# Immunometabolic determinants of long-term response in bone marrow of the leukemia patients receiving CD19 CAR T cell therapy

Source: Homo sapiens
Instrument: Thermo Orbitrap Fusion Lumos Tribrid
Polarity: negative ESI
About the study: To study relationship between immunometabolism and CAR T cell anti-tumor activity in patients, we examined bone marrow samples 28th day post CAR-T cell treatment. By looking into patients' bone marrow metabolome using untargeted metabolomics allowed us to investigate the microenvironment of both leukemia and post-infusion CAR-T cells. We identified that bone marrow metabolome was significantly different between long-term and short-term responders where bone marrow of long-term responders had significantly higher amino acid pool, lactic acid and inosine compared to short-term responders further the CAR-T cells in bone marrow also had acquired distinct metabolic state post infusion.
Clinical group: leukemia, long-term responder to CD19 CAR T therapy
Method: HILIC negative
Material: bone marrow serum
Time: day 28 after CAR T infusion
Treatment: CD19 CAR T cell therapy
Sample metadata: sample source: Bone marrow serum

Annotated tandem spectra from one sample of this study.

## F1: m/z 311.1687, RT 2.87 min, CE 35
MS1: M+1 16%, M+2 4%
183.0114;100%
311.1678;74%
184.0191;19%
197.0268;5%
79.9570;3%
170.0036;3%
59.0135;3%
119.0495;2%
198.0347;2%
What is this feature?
C17H27O3S-; most likely C17H28O3S as [M-H]-. No structure assigned. (p = 0.99).
Peak assignments: 311.1678: C17H27O3S- (precursor); 197.0268: C9H9O3S-; 184.0191: C8H8O3S-•; 183.0114: C8H7O3S-
Ranked candidates for C17H28O3S [M-H]-: 4-undecan-3-ylbenzenesulfonic acid, CCCCCCCCC(CC)c1ccc(S(=O)(=O)O)cc1 13%; 4-undecan-6-ylbenzenesulfonic acid, CCCCCC(CCCCC)c1ccc(S(=O)(=O)O)cc1 11%; C11-LAS, CCCCCCC(CCCC)c1ccc(S(=O)(=O)O)cc1 7%; 4-undecan-2-ylbenzenesulfonic acid, CCCCCCCCCC(C)c1ccc(S(=O)(=O)O)cc1 7%; other 62%

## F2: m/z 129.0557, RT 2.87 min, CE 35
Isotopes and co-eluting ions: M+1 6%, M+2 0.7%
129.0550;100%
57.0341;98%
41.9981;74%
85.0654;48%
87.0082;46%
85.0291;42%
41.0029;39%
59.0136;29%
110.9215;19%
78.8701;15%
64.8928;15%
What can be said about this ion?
Composition C6H9O3-; not identified further. (p = 1.00).
Peak assignments: 129.0550: C6H9O3- (precursor); 87.0082: C3H3O3- loss of C3H6; 85.0654: C5H9O- loss of CO2; 85.0291: C4H5O2- loss of C2H4O; 59.0136: C2H3O2- loss of C4H6O; 57.0341: C3H5O- loss of C3H4O2; 41.0029: C2HO- loss of C4H8O2

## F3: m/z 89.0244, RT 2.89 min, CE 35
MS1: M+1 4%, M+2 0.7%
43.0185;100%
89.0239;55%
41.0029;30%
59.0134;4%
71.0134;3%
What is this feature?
Composition C3H5O3-; not identified further. (p = 1.00).
Peak assignments: 89.0239: C3H5O3- (precursor); 43.0185: C2H3O- loss of CH2O2; 41.0029: C2HO- loss of CH4O2

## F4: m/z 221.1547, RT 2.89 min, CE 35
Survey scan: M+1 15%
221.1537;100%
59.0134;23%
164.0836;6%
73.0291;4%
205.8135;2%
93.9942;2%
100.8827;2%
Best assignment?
Composition C14H21O2-; not identified further. (p = 1.00).
Peak assignments: 221.1537: C14H21O2- (precursor); 164.0836: C10H12O2-•; 73.0291: C3H5O2-; 59.0134: C2H3O2-

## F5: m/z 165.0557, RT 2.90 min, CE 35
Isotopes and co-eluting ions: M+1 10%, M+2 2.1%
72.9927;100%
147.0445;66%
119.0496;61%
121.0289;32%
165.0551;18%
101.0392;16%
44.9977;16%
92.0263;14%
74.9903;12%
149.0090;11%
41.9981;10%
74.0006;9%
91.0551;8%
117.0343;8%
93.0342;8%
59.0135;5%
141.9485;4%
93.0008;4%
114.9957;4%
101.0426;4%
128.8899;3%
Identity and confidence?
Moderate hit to 3-phenyllactic acid, C(O)(Cc1ccccc1)C(=O)O; C9H10O3 as [M-H]-. The formula is firmer than the structure.
Peak assignments: 165.0551: C9H9O3- (precursor); 147.0445: C9H7O2- loss of H2O; 119.0496: C8H7O- loss of CH2O2; 117.0343: C8H5O- loss of CH4O2; 101.0392: C8H5- loss of CH2O2 + H2O; 91.0551: C7H7- loss of C2H2O3; 72.9927: C2HO3- loss of C7H8; 44.9977: CHO2-
